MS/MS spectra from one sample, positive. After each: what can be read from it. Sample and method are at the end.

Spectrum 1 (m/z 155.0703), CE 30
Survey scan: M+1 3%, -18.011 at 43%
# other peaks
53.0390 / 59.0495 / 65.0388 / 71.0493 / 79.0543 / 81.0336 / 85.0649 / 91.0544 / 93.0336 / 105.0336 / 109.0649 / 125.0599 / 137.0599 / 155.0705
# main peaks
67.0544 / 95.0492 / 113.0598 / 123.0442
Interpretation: Level 3: related to the [M+H-H2O]+ ion of Vanylglycol, COc1cc(C(O)CO)ccc1O, with -C (-12.0000 Da). That gives C8H11O3+. The scaffold is a hypothesis. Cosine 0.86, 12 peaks. Observed at 2.0 min.
Fragment ions: m/z 53.0390 C4H5+ | m/z 65.0388 C5H5+ (loss of C3H6O3) | m/z 67.0544 C5H7+ (loss of C3H4O3) | m/z 79.0543 C6H7+ (loss of C2H4O3) | m/z 81.0336 C5H5O+ (loss of C3H6O2) | m/z 91.0544 C7H7+ (loss of CH2O2 + H2O) | m/z 93.0336 C6H5O+ (loss of C2H6O2) | m/z 95.0492 C6H7O+ (loss of C2H4O2) | m/z 109.0649 C7H9O+ (loss of CH2O2) | m/z 113.0598 C6H9O2+ (loss of C2H2O) | m/z 123.0442 C7H7O2+ (loss of CH4O) | m/z 125.0599 C7H9O2+ (loss of CH2O) | m/z 137.0599 C8H9O2+ (loss of H2O) | m/z 155.0705 C8H11O3+ precursor

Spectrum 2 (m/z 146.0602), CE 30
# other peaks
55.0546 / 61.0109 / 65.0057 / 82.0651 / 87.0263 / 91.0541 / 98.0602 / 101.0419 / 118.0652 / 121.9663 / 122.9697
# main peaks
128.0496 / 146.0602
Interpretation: Composition C9H8NO+; not identified further. Confidence 1.00. Observed at 2.0 min.
Fragment ions: m/z 91.0541 C7H7+ (loss of C2HNO) | m/z 118.0652 C8H8N+ (loss of CO) | m/z 128.0496 C9H6N+ (loss of H2O) | m/z 146.0602 C9H8NO+ precursor

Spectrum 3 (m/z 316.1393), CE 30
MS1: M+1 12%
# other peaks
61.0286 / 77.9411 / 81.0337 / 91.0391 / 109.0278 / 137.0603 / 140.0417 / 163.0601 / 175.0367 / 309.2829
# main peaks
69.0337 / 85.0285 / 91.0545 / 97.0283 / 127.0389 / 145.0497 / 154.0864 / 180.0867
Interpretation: Composition C14H22NO7+; not identified further. Likely class: Organooxygen compounds. Confidence 1.00. Observed at 1.9 min.
Fragment ions: m/z 69.0337 C4H5O+ | m/z 81.0337 C5H5O+ | m/z 85.0285 C4H5O2+ | m/z 91.0391 C3H7O3+ | m/z 91.0545 C7H7+ | m/z 97.0283 C5H5O2+ | m/z 127.0389 C6H7O3+ | m/z 137.0603 C8H9O2+ | m/z 145.0497 C6H9O4+ | m/z 154.0864 C8H12NO2+ | m/z 180.0867 C6H14NO5+

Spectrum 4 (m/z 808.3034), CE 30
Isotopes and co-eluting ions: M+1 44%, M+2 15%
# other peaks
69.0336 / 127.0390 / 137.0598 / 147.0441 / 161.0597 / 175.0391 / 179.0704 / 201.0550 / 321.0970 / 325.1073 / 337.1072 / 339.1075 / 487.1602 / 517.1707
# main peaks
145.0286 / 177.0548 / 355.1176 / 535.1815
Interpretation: Ion C38H50NO18+, likely [M+NH4]+ of C38H46O18; structure open. Confidence 0.96. Observed at 1.7 min.
Fragment ions: m/z 137.0598 C8H9O2+ | m/z 145.0286 C9H5O2+ | m/z 177.0548 C10H9O3+ | m/z 179.0704 C10H11O3+ | m/z 201.0550 C12H9O3+ | m/z 325.1073 C19H17O5+ | m/z 339.1075 C16H19O8+ | m/z 355.1176 C20H19O6+ | m/z 487.1602 C25H27O10+ | m/z 517.1707 C26H29O11+ | m/z 535.1815 C26H31O12+

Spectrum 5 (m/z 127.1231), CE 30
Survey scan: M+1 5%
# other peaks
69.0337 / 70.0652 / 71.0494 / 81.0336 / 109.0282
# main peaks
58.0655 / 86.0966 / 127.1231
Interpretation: Composition C7H15N2+; not identified further. Confidence 1.00. Observed at 2.0 min.
Fragment ions: m/z 58.0655 C3H8N+ (loss of C4H7N) | m/z 86.0966 C5H12N+ (loss of C2H3N) | m/z 127.1231 C7H15N2+ precursor

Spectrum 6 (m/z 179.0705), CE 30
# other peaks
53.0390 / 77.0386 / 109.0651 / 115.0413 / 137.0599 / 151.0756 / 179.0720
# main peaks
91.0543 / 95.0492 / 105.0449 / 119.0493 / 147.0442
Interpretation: Composition C10H11O3+; not identified further. Confidence 1.00. Observed at 1.9 min.
Fragment ions: m/z 53.0390 C4H5+ | m/z 91.0543 C7H7+ (loss of C3H4O3) | m/z 95.0492 C6H7O+ (loss of C4H4O2) | m/z 119.0493 C8H7O+ (loss of C2H4O2) | m/z 137.0599 C8H9O2+ (loss of C2H2O) | m/z 147.0442 C9H7O2+ (loss of CH4O) | m/z 179.0720 C10H11O3+ precursor

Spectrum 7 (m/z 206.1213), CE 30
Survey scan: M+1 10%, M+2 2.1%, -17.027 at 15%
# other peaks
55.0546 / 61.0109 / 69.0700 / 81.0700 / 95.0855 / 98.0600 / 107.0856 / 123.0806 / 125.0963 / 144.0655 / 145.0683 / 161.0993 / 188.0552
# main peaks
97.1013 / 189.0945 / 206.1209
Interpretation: Composition C9H20NO2S+; not identified further. Confidence 0.99. Observed at 1.7 min.
Fragment ions: m/z 55.0546 C4H7+ | m/z 81.0700 C6H9+ | m/z 97.1013 C7H13+ | m/z 123.0806 C8H11O+ (loss of CH9NOS) | m/z 125.0963 C8H13O+ (loss of CH7NOS) | m/z 161.0993 C8H17OS+ (loss of CH3NO) | m/z 189.0945 C9H17O2S+ (loss of NH3) | m/z 206.1209 C9H20NO2S+ precursor

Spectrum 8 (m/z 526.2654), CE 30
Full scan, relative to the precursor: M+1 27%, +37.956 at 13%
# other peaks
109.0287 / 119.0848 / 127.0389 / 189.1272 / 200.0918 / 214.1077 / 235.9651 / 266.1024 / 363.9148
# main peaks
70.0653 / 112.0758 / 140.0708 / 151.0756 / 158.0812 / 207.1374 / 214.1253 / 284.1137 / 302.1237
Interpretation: Composition C26H40NO10+; not identified further. Confidence 0.94. Observed at 1.6 min.
Fragment ions: m/z 70.0653 C4H8N+ | m/z 112.0758 C6H10NO+ | m/z 140.0708 C7H10NO2+ | m/z 151.0756 C9H11O2+ | m/z 158.0812 C7H12NO3+ | m/z 207.1374 C13H19O2+ | m/z 266.1024 C13H16NO5+ | m/z 284.1137 C13H18NO6+ | m/z 302.1237 C13H20NO7+

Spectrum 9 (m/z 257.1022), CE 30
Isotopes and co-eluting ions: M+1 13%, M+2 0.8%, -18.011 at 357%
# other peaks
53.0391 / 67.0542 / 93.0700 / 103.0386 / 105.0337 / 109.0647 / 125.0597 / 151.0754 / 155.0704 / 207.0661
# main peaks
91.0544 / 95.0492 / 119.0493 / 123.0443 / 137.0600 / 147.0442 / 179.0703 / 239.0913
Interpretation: Composition C12H17O6+; not identified further. Confidence 1.00. Observed at 1.9 min.
Fragment ions: m/z 67.0542 C5H7+ | m/z 91.0544 C7H7+ | m/z 93.0700 C7H9+ | m/z 95.0492 C6H7O+ | m/z 105.0337 C7H5O+ | m/z 119.0493 C8H7O+ | m/z 123.0443 C7H7O2+ | m/z 137.0600 C8H9O2+ | m/z 147.0442 C9H7O2+ | m/z 179.0703 C10H11O3+ (loss of C2H6O3) | m/z 239.0913 C12H15O5+ (loss of H2O)

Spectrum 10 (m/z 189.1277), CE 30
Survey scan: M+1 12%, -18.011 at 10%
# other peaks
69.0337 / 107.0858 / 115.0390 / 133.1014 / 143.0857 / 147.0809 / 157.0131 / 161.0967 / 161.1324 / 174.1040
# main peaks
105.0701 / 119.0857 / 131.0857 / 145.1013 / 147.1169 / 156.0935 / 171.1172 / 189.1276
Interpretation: Composition C13H17O+; not identified further. May be an in-source fragment. Confidence 1.00. Observed at 2.0 min.
Fragment ions: m/z 69.0337 C4H5O+ | m/z 105.0701 C8H9+ (loss of C5H8O) | m/z 107.0858 C8H11+ (loss of C5H6O) | m/z 119.0857 C9H11+ (loss of C4H6O) | m/z 131.0857 C10H11+ (loss of C3H6O) | m/z 133.1014 C10H13+ (loss of C3H4O) | m/z 143.0857 C11H11+ (loss of C2H6O) | m/z 145.1013 C11H13+ (loss of C2H4O) | m/z 147.0809 C10H11O+ (loss of C3H6) | m/z 147.1169 C11H15+ (loss of C2H2O) | m/z 156.0935 C12H12+• | m/z 161.0967 C11H13O+ (loss of C2H4) | m/z 161.1324 C12H17+ (loss of CO) | m/z 171.1172 C13H15+ (loss of H2O) | m/z 189.1276 C13H17O+ precursor

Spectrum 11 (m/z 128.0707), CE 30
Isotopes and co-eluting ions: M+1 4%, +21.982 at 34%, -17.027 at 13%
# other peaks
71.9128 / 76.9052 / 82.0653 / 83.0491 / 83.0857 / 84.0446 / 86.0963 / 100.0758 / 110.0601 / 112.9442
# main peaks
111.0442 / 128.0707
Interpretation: Composition C6H10NO2+; not identified further. Confidence 1.00. Observed at 2.0 min.
Fragment ions: m/z 82.0653 C5H8N+ (loss of CH2O2) | m/z 83.0491 C5H7O+ (loss of CH3NO) | m/z 84.0446 C4H6NO+ (loss of C2H4O) | m/z 100.0758 C5H10NO+ (loss of CO) | m/z 110.0601 C6H8NO+ (loss of H2O) | m/z 111.0442 C6H7O2+ (loss of NH3) | m/z 128.0707 C6H10NO2+ precursor

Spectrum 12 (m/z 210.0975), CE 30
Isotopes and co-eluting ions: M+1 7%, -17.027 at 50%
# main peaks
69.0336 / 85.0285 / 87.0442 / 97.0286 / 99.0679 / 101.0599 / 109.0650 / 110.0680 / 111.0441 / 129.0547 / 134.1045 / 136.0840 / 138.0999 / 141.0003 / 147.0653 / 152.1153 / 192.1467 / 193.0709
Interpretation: Ion C7H16NO6+, likely [M+NH4]+ of C7H12O6; structure open. Confidence 0.99. Observed at 2.0 min.
Fragment ions: m/z 69.0336 C4H5O+ | m/z 85.0285 C4H5O2+ | m/z 87.0442 C4H7O2+ | m/z 97.0286 C5H5O2+ | m/z 101.0599 C5H9O2+ | m/z 111.0441 C6H7O2+ (loss of CH9NO4) | m/z 129.0547 C6H9O3+ (loss of CH7NO3) | m/z 147.0653 C6H11O4+ (loss of CH5NO2) | m/z 193.0709 C7H13O6+ (loss of NH3)

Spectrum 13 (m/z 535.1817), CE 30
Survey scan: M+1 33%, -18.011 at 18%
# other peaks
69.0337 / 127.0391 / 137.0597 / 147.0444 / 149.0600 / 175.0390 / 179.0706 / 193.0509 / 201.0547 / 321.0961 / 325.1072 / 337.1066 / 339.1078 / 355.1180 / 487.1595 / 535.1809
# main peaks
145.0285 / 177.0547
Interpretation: Composition C26H31O12+; not identified further. Confidence 0.99. Observed at 1.7 min.
Fragment ions: m/z 145.0285 C9H5O2+ | m/z 177.0547 C10H9O3+ | m/z 201.0547 C12H9O3+ | m/z 325.1072 C19H17O5+ | m/z 339.1078 C16H19O8+ | m/z 535.1809 C26H31O12+ precursor

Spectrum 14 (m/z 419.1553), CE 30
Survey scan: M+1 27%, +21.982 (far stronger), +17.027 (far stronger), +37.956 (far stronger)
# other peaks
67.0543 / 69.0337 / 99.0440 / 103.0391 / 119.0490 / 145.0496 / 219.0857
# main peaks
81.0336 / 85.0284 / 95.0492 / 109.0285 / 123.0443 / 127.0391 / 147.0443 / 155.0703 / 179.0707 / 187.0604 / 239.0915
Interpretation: Ion C18H27O11+, likely [M+H]+ of C18H26O11; structure open. Confidence 0.88. Observed at 1.9 min.
Fragment ions: m/z 67.0543 C5H7+ | m/z 69.0337 C4H5O+ | m/z 81.0336 C5H5O+ | m/z 85.0284 C4H5O2+ | m/z 95.0492 C6H7O+ | m/z 99.0440 C5H7O2+ | m/z 103.0391 C4H7O3+ | m/z 109.0285 C6H5O2+ | m/z 119.0490 C8H7O+ | m/z 123.0443 C7H7O2+ | m/z 127.0391 C6H7O3+ | m/z 145.0496 C6H9O4+ | m/z 147.0443 C9H7O2+ | m/z 155.0703 C8H11O3+ | m/z 179.0707 C10H11O3+ | m/z 187.0604 C8H11O5+ | m/z 219.0857 C9H15O6+ | m/z 239.0915 C12H15O5+

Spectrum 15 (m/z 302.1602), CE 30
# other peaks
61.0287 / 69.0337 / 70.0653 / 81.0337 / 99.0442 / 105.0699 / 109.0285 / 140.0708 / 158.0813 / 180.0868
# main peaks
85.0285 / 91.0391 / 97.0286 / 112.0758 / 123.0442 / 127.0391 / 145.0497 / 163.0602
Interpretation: [M+NH4]+ of C14H20O6: Phenylethyl 2-Glucoside, OCC1OC(OCCc2ccccc2)C(O)C(O)C1O, or an isomer much like it. Likely class: Organooxygen compounds. Confidence 0.91. Observed at 2.0 min.
Fragment ions: m/z 61.0287 C2H5O2+ | m/z 69.0337 C4H5O+ | m/z 85.0285 C4H5O2+ | m/z 91.0391 C3H7O3+ | m/z 97.0286 C5H5O2+ | m/z 99.0442 C5H7O2+ | m/z 109.0285 C6H5O2+ | m/z 123.0442 C7H7O2+ | m/z 127.0391 C6H7O3+ | m/z 145.0497 C6H9O4+ | m/z 158.0813 C7H12NO3+ | m/z 163.0602 C6H11O5+ | m/z 180.0868 C6H14NO5+
Possible structures for C14H20O6 [M+NH4]+ (probability): 0.91 Phenylethyl 2-Glucoside, OCC1OC(OCCc2ccccc2)C(O)C(O)C1O | 0.09 none of these

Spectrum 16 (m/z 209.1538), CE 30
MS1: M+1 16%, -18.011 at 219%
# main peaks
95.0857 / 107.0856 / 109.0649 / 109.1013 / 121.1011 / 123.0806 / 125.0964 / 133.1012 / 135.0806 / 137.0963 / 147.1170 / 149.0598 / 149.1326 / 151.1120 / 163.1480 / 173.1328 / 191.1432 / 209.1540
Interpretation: Composition C13H21O2+; not identified further. Confidence 1.00. Observed at 2.0 min.
Fragment ions: m/z 95.0857 C7H11+ | m/z 107.0856 C8H11+ | m/z 109.0649 C7H9O+ | m/z 109.1013 C8H13+ | m/z 121.1011 C9H13+ (loss of C4H8O2) | m/z 123.0806 C8H11O+ (loss of C5H10O) | m/z 125.0964 C8H13O+ (loss of C5H8O) | m/z 133.1012 C10H13+ (loss of C3H8O2) | m/z 135.0806 C9H11O+ (loss of C4H10O) | m/z 137.0963 C9H13O+ (loss of C4H8O) | m/z 147.1170 C11H15+ (loss of C2H6O2) | m/z 149.1326 C11H17+ (loss of C2H4O2) | m/z 151.1120 C10H15O+ (loss of C3H6O) | m/z 163.1480 C12H19+ (loss of CH2O2) | m/z 173.1328 C13H17+ (loss of 2 H2O) | m/z 191.1432 C13H19O+ (loss of H2O) | m/z 209.1540 C13H21O2+ precursor

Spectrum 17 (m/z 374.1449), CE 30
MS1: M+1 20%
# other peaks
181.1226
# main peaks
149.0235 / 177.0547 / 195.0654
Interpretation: Ion C16H24NO9+, likely [M+NH4]+ of C16H20O9; structure open. Likely class: Organooxygen compounds. Confidence 0.99. Observed at 1.6 min.
Fragment ions: m/z 149.0235 C8H5O3+ | m/z 177.0547 C10H9O3+ | m/z 181.1226 C11H17O2+ | m/z 195.0654 C10H11O4+
Possible structures for C16H20O9 [M+NH4]+ (probability): 0.17 CCOC(=O)c1ccccc1C(=O)OC1OC(CO)C(O)C(O)C1O (in silico) | 0.83 none of these

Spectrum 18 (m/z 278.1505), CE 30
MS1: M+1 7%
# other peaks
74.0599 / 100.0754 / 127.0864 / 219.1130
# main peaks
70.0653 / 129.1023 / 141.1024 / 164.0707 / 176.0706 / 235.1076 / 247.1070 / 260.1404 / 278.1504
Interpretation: Ion C14H20N3O3+, likely [M+H]+ of C14H19N3O3; structure open. Confidence 0.92. Observed at 1.7 min.
Fragment ions: m/z 70.0653 C4H8N+ | m/z 100.0754 C5H10NO+ | m/z 127.0864 C6H11N2O+ | m/z 129.1023 C6H13N2O+ | m/z 141.1024 C7H13N2O+ | m/z 164.0707 C9H10NO2+ | m/z 176.0706 C10H10NO2+ | m/z 235.1076 C12H15N2O3+ (loss of C2H5N) | m/z 247.1070 C13H15N2O3+ (loss of CH5N) | m/z 260.1404 C14H18N3O2+ (loss of H2O) | m/z 278.1504 C14H20N3O3+ precursor

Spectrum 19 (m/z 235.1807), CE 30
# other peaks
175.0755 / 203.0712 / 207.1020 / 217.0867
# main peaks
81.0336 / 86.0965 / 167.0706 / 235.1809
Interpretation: Ion C14H23N2O+, likely [M+H]+ of C14H22N2O; structure open. Likely class: Benzene and substituted derivatives. Confidence 0.95. Observed at 1.9 min.
Fragment ions: m/z 81.0336 C5H5O+ | m/z 86.0965 C5H12N+ | m/z 235.1809 C14H23N2O+ precursor

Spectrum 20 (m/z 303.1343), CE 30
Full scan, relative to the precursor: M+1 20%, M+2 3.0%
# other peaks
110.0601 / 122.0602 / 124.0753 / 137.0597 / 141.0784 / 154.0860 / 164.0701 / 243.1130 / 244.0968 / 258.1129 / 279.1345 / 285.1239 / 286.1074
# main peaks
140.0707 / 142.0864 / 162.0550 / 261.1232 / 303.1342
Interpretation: Ion C16H19N2O4+, likely [M+H]+ of C16H18N2O4; structure open. Confidence 0.85. Observed at 1.8 min.
Fragment ions: m/z 140.0707 C7H10NO2+ | m/z 142.0864 C7H12NO2+ | m/z 162.0550 C9H8NO2+ | m/z 258.1129 C15H16NO3+ (loss of CH3NO) | m/z 261.1232 C14H17N2O3+ (loss of C2H2O) | m/z 303.1342 C16H19N2O4+ precursor

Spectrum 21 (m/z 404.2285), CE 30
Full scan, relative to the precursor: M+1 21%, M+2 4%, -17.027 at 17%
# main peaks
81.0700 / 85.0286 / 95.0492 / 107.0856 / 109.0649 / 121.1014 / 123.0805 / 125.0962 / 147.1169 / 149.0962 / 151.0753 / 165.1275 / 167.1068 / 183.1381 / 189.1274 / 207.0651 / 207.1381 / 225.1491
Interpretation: Ion C19H34NO8+, likely [M+NH4]+ of C19H30O8; structure open. Confidence 0.99. Observed at 2.0 min.
Fragment ions: m/z 81.0700 C6H9+ | m/z 85.0286 C4H5O2+ | m/z 95.0492 C6H7O+ | m/z 107.0856 C8H11+ | m/z 109.0649 C7H9O+ | m/z 121.1014 C9H13+ | m/z 123.0805 C8H11O+ | m/z 125.0962 C8H13O+ | m/z 147.1169 C11H15+ | m/z 149.0962 C10H13O+ | m/z 151.0753 C9H11O2+ | m/z 165.1275 C11H17O+ | m/z 167.1068 C10H15O2+ | m/z 183.1381 C11H19O2+ | m/z 189.1274 C13H17O+ | m/z 207.0651 C11H11O4+ | m/z 207.1381 C13H19O2+ | m/z 225.1491 C13H21O3+

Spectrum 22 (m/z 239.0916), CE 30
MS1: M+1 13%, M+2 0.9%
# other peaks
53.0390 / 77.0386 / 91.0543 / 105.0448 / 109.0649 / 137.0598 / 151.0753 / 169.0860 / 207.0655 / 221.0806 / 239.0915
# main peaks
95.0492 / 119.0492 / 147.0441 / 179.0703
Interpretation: Composition C12H15O5+; not identified further. Confidence 1.00. Observed at 1.9 min.
Fragment ions: m/z 91.0543 C7H7+ | m/z 95.0492 C6H7O+ | m/z 119.0492 C8H7O+ | m/z 147.0441 C9H7O2+ (loss of C3H8O3) | m/z 151.0753 C9H11O2+ (loss of C3H4O3) | m/z 179.0703 C10H11O3+ (loss of C2H4O2) | m/z 239.0915 C12H15O5+ precursor

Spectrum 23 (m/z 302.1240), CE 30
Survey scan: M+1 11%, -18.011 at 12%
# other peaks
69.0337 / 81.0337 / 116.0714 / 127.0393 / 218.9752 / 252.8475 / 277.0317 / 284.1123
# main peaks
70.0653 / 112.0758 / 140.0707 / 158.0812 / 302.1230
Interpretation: Composition C13H20NO7+; not identified further. Confidence 1.00. Observed at 1.6 min.
Fragment ions: m/z 69.0337 C4H5O+ | m/z 70.0653 C4H8N+ | m/z 112.0758 C6H10NO+ | m/z 127.0393 C6H7O3+ | m/z 140.0707 C7H10NO2+ | m/z 158.0812 C7H12NO3+ | m/z 302.1230 C13H20NO7+ precursor

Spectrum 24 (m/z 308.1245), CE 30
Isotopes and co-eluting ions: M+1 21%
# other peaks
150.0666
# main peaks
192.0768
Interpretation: Ion C14H18N3O5+, likely [M+H]+ of C14H17N3O5; structure open. Likely class: Pyrimidine nucleosides. Confidence 1.00. Observed at 1.7 min.
Fragment ions: m/z 192.0768 C9H10N3O2+
Possible structures for C14H17N3O5 [M+H]+ (probability): 0.46 CC(=O)Cc1cnc2ccn(C3CC(O)C(CO)O3)c(=O)n12 | 0.05 CC(=O)Cc1cn2c(=O)n(C3CC(O)C(CO)O3)ccc2n1 (in silico) | 0.49 none of these

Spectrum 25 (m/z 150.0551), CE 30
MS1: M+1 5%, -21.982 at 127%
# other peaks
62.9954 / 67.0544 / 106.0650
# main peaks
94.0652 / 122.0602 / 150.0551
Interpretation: Composition C8H8NO2+; not identified further. Likely class: Pyridines and derivatives. Confidence 1.00. Observed at 1.8 min.
Fragment ions: m/z 67.0544 C5H7+ (loss of C3HNO2) | m/z 94.0652 C6H8N+ (loss of C2O2) | m/z 106.0650 C7H8N+ (loss of CO2) | m/z 122.0602 C7H8NO+ (loss of CO) | m/z 150.0551 C8H8NO2+ precursor
Possible structures for C8H9NO3 [M+H-H2O]+ (probability): 0.30 Pyridoxal, Cc1ncc(CO)c(C=O)c1O | 0.70 none of these

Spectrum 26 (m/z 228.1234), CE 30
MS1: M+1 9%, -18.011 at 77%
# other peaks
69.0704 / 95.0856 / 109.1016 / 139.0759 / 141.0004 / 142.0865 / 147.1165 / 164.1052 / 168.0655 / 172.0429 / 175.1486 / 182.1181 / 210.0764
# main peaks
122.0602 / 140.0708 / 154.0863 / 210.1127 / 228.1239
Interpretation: Ion C11H18NO4+, likely [M+H]+ of C11H17NO4; structure open. Confidence 0.74. Observed at 1.7 min.
Fragment ions: m/z 95.0856 C7H11+ | m/z 122.0602 C7H8NO+ | m/z 140.0708 C7H10NO2+ (loss of C4H8O2) | m/z 142.0865 C7H12NO2+ (loss of C4H6O2) | m/z 154.0863 C8H12NO2+ (loss of C3H6O2) | m/z 210.1127 C11H16NO3+ (loss of H2O) | m/z 228.1239 C11H18NO4+ precursor

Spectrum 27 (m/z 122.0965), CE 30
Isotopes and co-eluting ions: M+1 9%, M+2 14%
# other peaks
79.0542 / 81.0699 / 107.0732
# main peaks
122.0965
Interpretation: Composition C8H12N+; not identified further. Confidence 1.00. Observed at 1.9 min.
Fragment ions: m/z 79.0542 C6H7+ (loss of C2H5N) | m/z 81.0699 C6H9+ (loss of C2H3N) | m/z 107.0732 C7H9N+• | m/z 122.0965 C8H12N+ precursor

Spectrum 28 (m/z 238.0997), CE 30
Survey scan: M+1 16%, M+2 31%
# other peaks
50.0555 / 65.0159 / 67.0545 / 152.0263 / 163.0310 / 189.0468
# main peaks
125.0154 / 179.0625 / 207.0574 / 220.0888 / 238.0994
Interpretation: C13H16ClNO, seen as [M+H]+. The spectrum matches Ketamine, CNC1(c2ccccc2Cl)CCCCC1=O (MSI level 2). Regioisomers cannot be ruled out by MS2. Class: Benzenoids / Benzene and substituted derivatives. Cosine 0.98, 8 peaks. Observed at 1.7 min.
Fragment ions: m/z 67.0545 C5H7+ | m/z 125.0154 C7H6Cl+ chlorobenzyl | m/z 152.0263 C8H7ClN+ (loss of C5H10O) | m/z 163.0310 C10H8Cl+ (loss of C3H9NO) | m/z 179.0625 C11H12Cl+ (loss of C2H5NO) | m/z 189.0468 C12H10Cl+ (loss of CH7NO) | m/z 207.0574 C12H12ClO+ (loss of CH5N) | m/z 220.0888 C13H15ClN+ (loss of H2O) | m/z 238.0994 C13H17ClNO+ precursor

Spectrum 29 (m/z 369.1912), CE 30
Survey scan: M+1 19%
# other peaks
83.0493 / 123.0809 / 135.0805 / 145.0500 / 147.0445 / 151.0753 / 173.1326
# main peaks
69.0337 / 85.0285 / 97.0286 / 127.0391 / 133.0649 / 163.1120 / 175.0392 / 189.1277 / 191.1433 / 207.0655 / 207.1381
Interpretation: Tentative composition C19H29O7+. Confidence 0.81. Observed at 2.0 min.
Fragment ions: m/z 69.0337 C4H5O+ | m/z 83.0493 C5H7O+ | m/z 85.0285 C4H5O2+ | m/z 97.0286 C5H5O2+ | m/z 123.0809 C8H11O+ | m/z 127.0391 C6H7O3+ | m/z 133.0649 C9H9O+ | m/z 135.0805 C9H11O+ | m/z 145.0500 C6H9O4+ | m/z 147.0445 C9H7O2+ | m/z 151.0753 C9H11O2+ | m/z 163.1120 C11H15O+ | m/z 173.1326 C13H17+ | m/z 175.0392 C10H7O3+ | m/z 189.1277 C13H17O+ | m/z 191.1433 C13H19O+ | m/z 207.0655 C11H11O4+ | m/z 207.1381 C13H19O2+

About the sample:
Species: Arabidopsis thaliana
MS platform: Thermo Q Exactive HF hybrid Orbitrap
Material: plant tissue
Method: HILIC amide, positive mode
Title: Arabidopsis Nit1 knockout metabolomics
